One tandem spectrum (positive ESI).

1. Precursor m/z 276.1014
98.9754; 6%,
188.0492; 1%,
192.0802; 1%,
203.0120; 9%,
205.0276; 100%,
206.0795; 1%,
216.0799; 9% "C16H10N+",
232.0664; 1%,
232.0985; 5%,
233.0589; 4% "C16H9O2+",
233.1056; 3%
Result: Level 4: C18H13NO2 | [M+H]+. tR 0.4 min.

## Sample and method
Source: Mus musculus
MS platform: LTQ Orbitrap Velos Pro
Preparation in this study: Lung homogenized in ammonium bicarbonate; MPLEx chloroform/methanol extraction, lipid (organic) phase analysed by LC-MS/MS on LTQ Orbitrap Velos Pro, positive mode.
Time: 7 days
Method: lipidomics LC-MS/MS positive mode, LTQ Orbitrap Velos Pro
Material: lung
Data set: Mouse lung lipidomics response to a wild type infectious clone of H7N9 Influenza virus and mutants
